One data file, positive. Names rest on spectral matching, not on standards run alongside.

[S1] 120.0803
103.0545 = 100 C8H7+ (NH3 lost)
77.0402 = 74
91.0547 = 51 C7H7+ (CH3N lost)
118.0653 = 22
92.0587 = 20
120.0802 = 19 C8H10N+ (precursor)
104.0566 = 9
105.0436 = 8
78.0463 = 7
102.0477 = 7
Call: Ion formula C8H10N+; adduct and structure open. (p = 1.00). RT = 0.6 min

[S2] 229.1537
86.0972 = 100 C5H12N+
70.0666 = 85
72.0816 = 35 C4H10N+
141.1002 = 31
181.0980 = 28 C9H13N2O2+ (C2H8O lost)
110.0703 = 22
113.1064 = 21 C6H13N2+
84.0814 = 19 C5H10N+
116.0705 = 19 C5H10NO2+
183.1124 = 12 C9H15N2O2+ (C2H6O lost)
Call: Likely formula C11H20N2O3 ([M+H]+, ion C11H21N2O3+). (p = 0.93). RT = 0.7 min

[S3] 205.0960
118.0649 = 100 C8H8N+ (C3H5NO2 lost)
146.0592 = 99 C9H8NO+ (C2H5NO lost)
143.0725 = 43
144.0803 = 42 C10H10N+ (CH3NO2 lost)
132.0797 = 41 C9H10N+ (C2H3NO2 lost)
142.0641 = 23 C10H8N+ (CH5NO2 lost)
130.0654 = 20 C9H8N+ indolylmethyl (quinolinium)
115.0537 = 18 C9H7+ (C2H6N2O2 lost)
159.0905 = 16 C10H11N2+ tryptophan immonium
188.0694 = 16 C11H10NO2+ (NH3 lost)
Call: Tryptophan, C11H12N2O2, [M+H]+, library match (level 2). SMILES NC(Cc1c[nH]c2ccccc12)C(=O)O. RT = 0.8 min

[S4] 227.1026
181.0963 = 100 C9H13N2O2+ (CH2O2 lost)
141.1010 = 57 C7H13N2O+ (C3H2O3 lost)
113.1081 = 35 C6H13N2+
211.1060 = 28
70.0673 = 23
209.0902 = 22 C10H13N2O3+ (H2O lost)
84.0436 = 22 C4H6NO+
125.0714 = 22 C6H9N2O+
110.0696 = 11
138.0686 = 11
Call: Likely formula C10H14N2O4 ([M+H]+, ion C10H15N2O4+). (p = 0.94). RT = 1.1 min.
Chance of each structure for C10H14N2O4 [M+H]+: Cyclo(Pro-Glu), O=C(O)CCC1NC(=O)C2CCCN2C1=O (0.50); other (0.50)

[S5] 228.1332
141.1020 = 100 C7H13N2O+ (C3H5NO2 lost)
113.1066 = 83 C6H13N2+
169.0955 = 31 C8H13N2O2+ (C2H5NO lost)
85.0401 = 26 C3H5N2O+
84.0442 = 21 C4H6NO+
113.0340 = 17 C4H5N2O2+
211.1059 = 17 C10H15N2O3+ (NH3 lost)
116.0701 = 13 C5H10NO2+
110.0708 = 13 C5H8N3+
125.0720 = 12 C6H9N2O+
Call: Likely formula C10H17N3O3 ([M+H]+, ion C10H18N3O3+). (p = 0.95). RT = 1.2 min.
Chance of each structure for C10H17N3O3 [M+H]+: CC(C)CC1NC(=O)C(CC(N)=O)NC1=O (0.13); Cordycedipeptide A, CCC(C)C1NC(=O)C(CC(N)=O)NC1=O (0.13); other (0.74)

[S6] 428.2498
244.1278 = 100 C10H18N3O4+
147.0761 = 38 C5H11N2O3+
227.1013 = 15 C10H15N2O4+
157.1336 = 14 C8H17N2O+
245.1321 = 12
130.0500 = 9 C5H8NO3+
70.0657 = 7 C4H8N+
86.0967 = 5 C5H12N+
148.0817 = 3
185.1294 = 2
Call: Likely formula C19H33N5O6 ([M+H]+, ion C19H34N5O6+). (p = 0.98). RT = 1.8 min.
Chance of each structure for C19H33N5O6 [M+H]+: CCC(C)C(NC(=O)C(C)N)C(=O)N1CCCC1C(=O)NC(CCC(N)=O)C(=O)O (in silico) (0.10); CC(C)CC(NC(=O)C(C)N)C(=O)N1CCCC1C(=O)NC(CCC(N)=O)C(=O)O (in silico) (0.07); other (0.83)

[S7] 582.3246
129.1020 = 100 C6H13N2O+
582.3248 = 72 C26H44N7O8+ (precursor)
215.1388 = 38 C10H19N2O3+
240.1339 = 16 C11H18N3O3+
343.2349 = 12
465.2423 = 8 C21H33N6O6+
351.1650 = 7 C16H23N4O5+
240.0960 = 7
368.1939 = 7 C16H26N5O5+
84.0813 = 6 C5H10N+
Call: Likely formula C26H43N7O8 ([M+H]+, ion C26H44N7O8+). Class: Polypeptides. (p = 0.96). RT = 1.9 min

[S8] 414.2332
244.1278 = 100 C10H18N3O4+
147.0754 = 60 C5H11N2O3+
70.0657 = 31 C4H8N+
143.1188 = 26 C7H15N2O+
130.0491 = 25 C5H8NO3+
86.0968 = 19 C5H12N+
227.1020 = 19 C10H15N2O4+
245.1295 = 12
129.1024 = 8 C6H13N2O+
101.0717 = 7 C4H9N2O+
Call: Likely formula C18H31N5O6 ([M+H]+, ion C18H32N5O6+). (p = 0.97). RT = 1.9 min.
Chance of each structure for C18H31N5O6 [M+H]+: CCC(C)C(NC(=O)CN)C(=O)N1CCCC1C(=O)NC(CCC(N)=O)C(=O)O (in silico) (0.11); CC(C)CC(NC(=O)CN)C(=O)N1CCCC1C(=O)NC(CCC(N)=O)C(=O)O (in silico) (0.10); other (0.79)

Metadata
Mass spectrometer: impact
Preparation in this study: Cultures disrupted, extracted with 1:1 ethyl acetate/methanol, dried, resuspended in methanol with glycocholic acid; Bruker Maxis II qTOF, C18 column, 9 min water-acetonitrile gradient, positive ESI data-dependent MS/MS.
Setting: static 24-well plate, 37 C
Time: 72 h
Medium: LB
Run type: medium control
Data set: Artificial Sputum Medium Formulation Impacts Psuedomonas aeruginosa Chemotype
Tags: artificial sputum medium, ASM, Biofilm
Repository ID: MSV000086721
